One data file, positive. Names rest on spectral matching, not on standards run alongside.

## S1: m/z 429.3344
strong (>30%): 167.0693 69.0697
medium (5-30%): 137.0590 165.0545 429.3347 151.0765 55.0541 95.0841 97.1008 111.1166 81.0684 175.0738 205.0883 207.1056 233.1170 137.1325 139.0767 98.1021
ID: Ion formula C28H45O3+; adduct and structure open. Elutes at 1513 s.
Peak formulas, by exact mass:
  55.0541: C4H7+
  69.0697: C5H9+
  97.1008: C7H13+
  111.1166: C8H15+
  137.0590: C8H9O2+
  137.1325: C10H17+
  165.0545: C9H9O3+
  167.0693: C9H11O3+
  175.0738: C11H11O2+
  233.1170: C14H17O3+
  429.3347: C28H45O3+ (precursor)

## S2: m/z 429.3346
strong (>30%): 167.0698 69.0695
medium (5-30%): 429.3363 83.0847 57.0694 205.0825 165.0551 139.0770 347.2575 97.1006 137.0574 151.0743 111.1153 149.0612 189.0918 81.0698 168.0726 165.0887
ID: Ion formula C28H45O3+; adduct and structure open. Likely class: Prenol lipids. Elutes at 1516 s.
Peak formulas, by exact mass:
  57.0694: C4H9+
  69.0695: C5H9+
  81.0698: C6H9+
  83.0847: C6H11+
  97.1006: C7H13+
  151.0743: C9H11O2+
  167.0698: C9H11O3+
  347.2575: C22H35O3+ loss of C6H10
  429.3363: C28H45O3+ (precursor)

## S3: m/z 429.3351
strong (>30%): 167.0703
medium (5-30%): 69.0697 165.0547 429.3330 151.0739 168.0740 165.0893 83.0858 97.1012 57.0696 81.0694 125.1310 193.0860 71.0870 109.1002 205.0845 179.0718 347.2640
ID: Ion formula C28H45O3+; adduct and structure open. Likely class: Prenol lipids. Elutes at 1516 s.
Peak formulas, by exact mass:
  57.0696: C4H9+
  69.0697: C5H9+
  81.0694: C6H9+
  83.0858: C6H11+
  97.1012: C7H13+
  109.1002: C8H13+
  125.1310: C9H17+
  151.0739: C9H11O2+
  165.0547: C9H9O3+
  167.0703: C9H11O3+
  193.0860: C11H13O3+
  205.0845: C12H13O3+
  429.3330: C28H45O3+ (precursor)

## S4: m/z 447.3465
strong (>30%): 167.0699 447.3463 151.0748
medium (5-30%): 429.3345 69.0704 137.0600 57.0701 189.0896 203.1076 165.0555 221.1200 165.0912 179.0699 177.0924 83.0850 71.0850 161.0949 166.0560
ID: Ion formula C28H47O4+; adduct and structure open. Elutes at 1526 s.
Peak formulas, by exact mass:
  57.0701: C4H9+
  69.0704: C5H9+
  71.0850: C5H11+
  83.0850: C6H11+
  137.0600: C8H9O2+
  151.0748: C9H11O2+
  161.0949: C11H13O+
  165.0912: C10H13O2+
  167.0699: C9H11O3+
  179.0699: C10H11O3+
  189.0896: C12H13O2+
  429.3345: C28H45O3+ loss of H2O
  447.3463: C28H47O4+ (precursor)

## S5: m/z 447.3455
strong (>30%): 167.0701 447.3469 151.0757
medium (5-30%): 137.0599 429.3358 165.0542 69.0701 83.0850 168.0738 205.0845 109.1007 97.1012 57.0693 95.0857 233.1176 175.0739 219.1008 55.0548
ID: Ion formula C28H47O4+; adduct and structure open. Elutes at 1527 s.
Peak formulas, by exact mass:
  55.0548: C4H7+
  57.0693: C4H9+
  69.0701: C5H9+
  83.0850: C6H11+
  95.0857: C7H11+
  97.1012: C7H13+
  109.1007: C8H13+
  137.0599: C8H9O2+
  151.0757: C9H11O2+
  165.0542: C9H9O3+
  167.0701: C9H11O3+
  175.0739: C11H11O2+
  205.0845: C12H13O3+
  219.1008: C13H15O3+
  429.3358: C28H45O3+ loss of H2O
  447.3469: C28H47O4+ (precursor)

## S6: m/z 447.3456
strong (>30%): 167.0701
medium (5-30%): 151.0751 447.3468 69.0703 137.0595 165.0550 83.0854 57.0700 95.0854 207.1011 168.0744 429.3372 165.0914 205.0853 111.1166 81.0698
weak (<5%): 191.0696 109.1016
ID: Ion formula C28H47O4+; adduct and structure open. Elutes at 1529 s.
Peak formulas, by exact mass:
  57.0700: C4H9+
  69.0703: C5H9+
  81.0698: C6H9+
  83.0854: C6H11+
  95.0854: C7H11+
  109.1016: C8H13+
  111.1166: C8H15+
  137.0595: C8H9O2+
  151.0751: C9H11O2+
  165.0550: C9H9O3+
  167.0701: C9H11O3+
  191.0696: C11H11O3+
  205.0853: C12H13O3+
  207.1011: C12H15O3+
  447.3468: C28H47O4+ (precursor)

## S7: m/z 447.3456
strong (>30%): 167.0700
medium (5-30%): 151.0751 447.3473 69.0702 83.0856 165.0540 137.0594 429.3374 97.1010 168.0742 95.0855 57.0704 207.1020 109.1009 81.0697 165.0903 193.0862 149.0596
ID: Ion formula C28H47O4+; adduct and structure open. Elutes at 1529 s.
Peak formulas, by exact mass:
  57.0704: C4H9+
  69.0702: C5H9+
  81.0697: C6H9+
  83.0856: C6H11+
  95.0855: C7H11+
  97.1010: C7H13+
  109.1009: C8H13+
  137.0594: C8H9O2+
  149.0596: C9H9O2+
  151.0751: C9H11O2+
  165.0540: C9H9O3+
  165.0903: C10H13O2+
  167.0700: C9H11O3+
  447.3473: C28H47O4+ (precursor)

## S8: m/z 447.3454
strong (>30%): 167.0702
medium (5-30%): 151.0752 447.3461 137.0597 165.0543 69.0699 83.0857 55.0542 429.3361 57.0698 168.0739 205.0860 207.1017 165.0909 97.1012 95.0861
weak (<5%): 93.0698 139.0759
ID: Ion formula C28H47O4+; adduct and structure open. Elutes at 1530 s.
Peak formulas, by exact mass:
  55.0542: C4H7+
  57.0698: C4H9+
  69.0699: C5H9+
  83.0857: C6H11+
  93.0698: C7H9+
  95.0861: C7H11+
  97.1012: C7H13+
  137.0597: C8H9O2+
  151.0752: C9H11O2+
  165.0543: C9H9O3+
  165.0909: C10H13O2+
  167.0702: C9H11O3+
  205.0860: C12H13O3+
  207.1017: C12H15O3+
  429.3361: C28H45O3+ loss of H2O
  447.3461: C28H47O4+ (precursor)

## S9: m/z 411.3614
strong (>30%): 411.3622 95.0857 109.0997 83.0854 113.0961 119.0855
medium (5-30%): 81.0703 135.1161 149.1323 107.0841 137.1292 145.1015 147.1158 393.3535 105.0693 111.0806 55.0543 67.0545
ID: Ion formula C29H47O+; adduct and structure open. Elutes at 1530 s.
Peak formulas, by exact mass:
  55.0543: C4H7+
  67.0545: C5H7+
  81.0703: C6H9+
  83.0854: C6H11+
  95.0857: C7H11+
  105.0693: C8H9+
  107.0841: C8H11+
  111.0806: C7H11O+
  113.0961: C7H13O+
  119.0855: C9H11+
  135.1161: C10H15+
  145.1015: C11H13+
  147.1158: C11H15+
  149.1323: C11H17+
  411.3622: C29H47O+ (precursor)

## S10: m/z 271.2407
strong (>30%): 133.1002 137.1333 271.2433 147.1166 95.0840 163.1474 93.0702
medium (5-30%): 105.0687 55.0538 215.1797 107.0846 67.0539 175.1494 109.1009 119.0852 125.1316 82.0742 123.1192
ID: Ion formula C20H31+; adduct and structure open. Elutes at 1531 s.
Peak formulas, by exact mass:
  55.0538: C4H7+
  67.0539: C5H7+
  93.0702: C7H9+
  105.0687: C8H9+
  107.0846: C8H11+
  109.1009: C8H13+
  119.0852: C9H11+
  125.1316: C9H17+
  133.1002: C10H13+
  147.1166: C11H15+
  163.1474: C12H19+
  271.2433: C20H31+ (precursor)

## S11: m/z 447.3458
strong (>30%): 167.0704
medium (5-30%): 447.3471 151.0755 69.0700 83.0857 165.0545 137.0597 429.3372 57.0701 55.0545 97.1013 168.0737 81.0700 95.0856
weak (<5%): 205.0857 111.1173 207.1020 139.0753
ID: Ion formula C28H47O4+; adduct and structure open. Elutes at 1532 s.
Peak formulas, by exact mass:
  55.0545: C4H7+
  57.0701: C4H9+
  69.0700: C5H9+
  81.0700: C6H9+
  83.0857: C6H11+
  95.0856: C7H11+
  97.1013: C7H13+
  111.1173: C8H15+
  137.0597: C8H9O2+
  139.0753: C8H11O2+
  151.0755: C9H11O2+
  165.0545: C9H9O3+
  167.0704: C9H11O3+
  205.0857: C12H13O3+
  447.3471: C28H47O4+ (precursor)

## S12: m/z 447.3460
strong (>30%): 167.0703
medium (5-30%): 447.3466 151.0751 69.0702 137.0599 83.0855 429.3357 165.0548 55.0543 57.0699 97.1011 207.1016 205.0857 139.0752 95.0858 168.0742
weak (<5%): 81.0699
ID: Ion formula C28H47O4+; adduct and structure open. Elutes at 1532 s.
Peak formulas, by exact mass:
  55.0543: C4H7+
  57.0699: C4H9+
  69.0702: C5H9+
  81.0699: C6H9+
  83.0855: C6H11+
  95.0858: C7H11+
  97.1011: C7H13+
  137.0599: C8H9O2+
  139.0752: C8H11O2+
  151.0751: C9H11O2+
  165.0548: C9H9O3+
  167.0703: C9H11O3+
  205.0857: C12H13O3+
  207.1016: C12H15O3+
  429.3357: C28H45O3+ loss of H2O
  447.3466: C28H47O4+ (precursor)

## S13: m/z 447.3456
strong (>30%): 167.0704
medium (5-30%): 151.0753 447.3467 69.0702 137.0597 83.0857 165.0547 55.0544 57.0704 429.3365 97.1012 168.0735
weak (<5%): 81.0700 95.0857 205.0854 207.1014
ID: Ion formula C28H47O4+; adduct and structure open. Elutes at 1533 s.
Peak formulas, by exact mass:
  55.0544: C4H7+
  57.0704: C4H9+
  69.0702: C5H9+
  81.0700: C6H9+
  83.0857: C6H11+
  95.0857: C7H11+
  97.1012: C7H13+
  137.0597: C8H9O2+
  151.0753: C9H11O2+
  165.0547: C9H9O3+
  167.0704: C9H11O3+
  205.0854: C12H13O3+
  207.1014: C12H15O3+
  429.3365: C28H45O3+ loss of H2O
  447.3467: C28H47O4+ (precursor)

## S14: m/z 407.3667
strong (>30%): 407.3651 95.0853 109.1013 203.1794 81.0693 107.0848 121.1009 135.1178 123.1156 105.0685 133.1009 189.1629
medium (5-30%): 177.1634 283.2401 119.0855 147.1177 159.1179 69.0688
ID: Ion formula C30H47+; adduct and structure open. Elutes at 1538 s.
Peak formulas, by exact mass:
  69.0688: C5H9+
  81.0693: C6H9+
  95.0853: C7H11+
  105.0685: C8H9+
  107.0848: C8H11+
  109.1013: C8H13+
  119.0855: C9H11+
  121.1009: C9H13+
  123.1156: C9H15+
  133.1009: C10H13+
  177.1634: C13H21+
  189.1629: C14H21+
  203.1794: C15H23+
  283.2401: C21H31+
  407.3651: C30H47+ (precursor)

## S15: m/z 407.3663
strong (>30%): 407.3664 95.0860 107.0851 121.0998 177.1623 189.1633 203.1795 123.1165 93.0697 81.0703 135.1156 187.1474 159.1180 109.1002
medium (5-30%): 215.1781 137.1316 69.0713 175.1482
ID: Ion formula C30H47+; adduct and structure open. Elutes at 1538 s.
Peak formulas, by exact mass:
  81.0703: C6H9+
  93.0697: C7H9+
  95.0860: C7H11+
  107.0851: C8H11+
  109.1002: C8H13+
  121.0998: C9H13+
  123.1165: C9H15+
  135.1156: C10H15+
  137.1316: C10H17+
  175.1482: C13H19+
  177.1623: C13H21+
  187.1474: C14H19+
  189.1633: C14H21+
  203.1795: C15H23+
  215.1781: C16H23+
  407.3664: C30H47+ (precursor)

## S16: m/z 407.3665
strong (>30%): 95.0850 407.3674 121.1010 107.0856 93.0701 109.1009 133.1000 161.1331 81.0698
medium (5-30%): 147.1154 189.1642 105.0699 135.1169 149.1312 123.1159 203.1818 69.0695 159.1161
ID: Ion formula C30H47+; adduct and structure open. Elutes at 1539 s.
Peak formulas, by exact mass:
  69.0695: C5H9+
  81.0698: C6H9+
  93.0701: C7H9+
  95.0850: C7H11+
  105.0699: C8H9+
  107.0856: C8H11+
  109.1009: C8H13+
  121.1010: C9H13+
  123.1159: C9H15+
  133.1000: C10H13+
  135.1169: C10H15+
  147.1154: C11H15+
  149.1312: C11H17+
  159.1161: C12H15+
  407.3674: C30H47+ (precursor)

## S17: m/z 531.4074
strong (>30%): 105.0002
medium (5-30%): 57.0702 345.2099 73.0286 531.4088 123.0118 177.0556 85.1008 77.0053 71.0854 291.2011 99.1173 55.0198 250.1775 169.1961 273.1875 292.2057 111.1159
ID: Ion C30H59O5S+, likely [M+H]+ of C30H58O5S; structure open. Likely class: Carboxylic acids and derivatives. Elutes at 1539 s.
Peak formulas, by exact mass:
  57.0702: C4H9+
  71.0854: C5H11+
  73.0286: C3H5O2+
  77.0053: C2H5OS+
  85.1008: C6H13+
  99.1173: C7H15+
  105.0002: C3H5O2S+
  111.1159: C8H15+
  273.1875: C15H29O2S+
  531.4088: C30H59O5S+ (precursor)
Possible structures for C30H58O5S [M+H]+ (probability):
  Didodecyl 3,3'-sulphinylbispropionate, CCCCCCCCCCCCOC(=O)CC[S+]([O-])CCC(=O)OCCCCCCCCCCCC: 30%
  CCCCCCCCCCCCOC(=O)CCSCCC(=O)OCCCCCCC(O)CCCCC: 4%
  CCCCCCCCCCCCOC(=O)CCSCC(O)C(=O)OCCCCCCCCCCCC: 3%
  CCCCCCCCCCCCOC(=O)CCSCCC(=O)OCCCCCCCCCCCCO (in silico): 3%
  other: 60%

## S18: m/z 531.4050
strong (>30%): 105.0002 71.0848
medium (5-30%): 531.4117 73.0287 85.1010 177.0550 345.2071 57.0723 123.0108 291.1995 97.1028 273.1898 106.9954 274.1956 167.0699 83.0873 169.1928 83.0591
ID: Ion C30H59O5S+, likely [M+H]+ of C30H58O5S; structure open. Likely class: Carboxylic acids and derivatives. Elutes at 1540 s.
Peak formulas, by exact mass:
  71.0848: C5H11+
  73.0287: C3H5O2+
  85.1010: C6H13+
  105.0002: C3H5O2S+
  123.0108: C3H7O3S+
  167.0699: C9H11O3+
  345.2071: C18H33O4S+
  531.4117: C30H59O5S+ (precursor)
Possible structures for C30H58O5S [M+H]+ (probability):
  Didodecyl 3,3'-sulphinylbispropionate, CCCCCCCCCCCCOC(=O)CC[S+]([O-])CCC(=O)OCCCCCCCCCCCC: 30%
  CCCCCCCCCCCCOC(=O)CCSCCC(=O)OCCCCCCC(O)CCCCC: 4%
  CCCCCCCCCCCCOC(=O)CCSCC(O)C(=O)OCCCCCCCCCCCC: 3%
  CCCCCCCCCCCCOC(=O)CCSCCC(=O)OCCCCCCCCCCCCO (in silico): 3%
  other: 60%

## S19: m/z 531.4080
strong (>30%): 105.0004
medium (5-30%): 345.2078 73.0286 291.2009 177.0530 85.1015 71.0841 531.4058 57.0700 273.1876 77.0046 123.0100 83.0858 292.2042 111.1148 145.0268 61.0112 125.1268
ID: C30H58O5S, [M+H]+: CCCCCCCCCCCCOC(=O)CCSCCC(=O)OCCCCCCC(O)CCCCC or an isomer (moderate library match). Chain isomers are possible. (Organic acids and derivatives / Carboxylic acids and derivatives). Elutes at 1540 s.
Peak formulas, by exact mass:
  73.0286: C3H5O2+
  77.0046: C2H5OS+
  83.0858: C6H11+
  85.1015: C6H13+
  105.0004: C3H5O2S+
  123.0100: C3H7O3S+
  273.1876: C15H29O2S+
  345.2078: C18H33O4S+
  531.4058: C30H59O5S+ (precursor)

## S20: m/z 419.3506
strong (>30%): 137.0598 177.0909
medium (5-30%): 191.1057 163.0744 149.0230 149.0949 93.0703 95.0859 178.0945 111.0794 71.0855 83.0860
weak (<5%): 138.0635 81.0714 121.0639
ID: Ion C27H47O3+, likely [M+H]+ of C27H46O3; structure open. Likely class: Prenol lipids. Elutes at 1543 s.
Peak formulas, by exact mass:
  71.0855: C5H11+
  83.0860: C6H11+
  93.0703: C7H9+
  95.0859: C7H11+
  111.0794: C7H11O+
  121.0639: C8H9O+
  137.0598: C8H9O2+
  149.0949: C10H13O+
  163.0744: C10H11O2+
  177.0909: C11H13O2+
  191.1057: C12H15O2+
Possible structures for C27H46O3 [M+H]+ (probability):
  Cc1cc(O)cc2c1OC(C)(CCCC(C)CCCC(C)CCCC(C)CO)CC2: 49%
  other: 51%

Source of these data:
Organism: Nepenthes x ventrata
Instrument: Bruker Daltonics maXis series
Time: 72 h
Treatment: untreated (no prey)
Extract: polar (methanol buffer)
Material: leaf blade
Method: concentrated injection, positive mode
Data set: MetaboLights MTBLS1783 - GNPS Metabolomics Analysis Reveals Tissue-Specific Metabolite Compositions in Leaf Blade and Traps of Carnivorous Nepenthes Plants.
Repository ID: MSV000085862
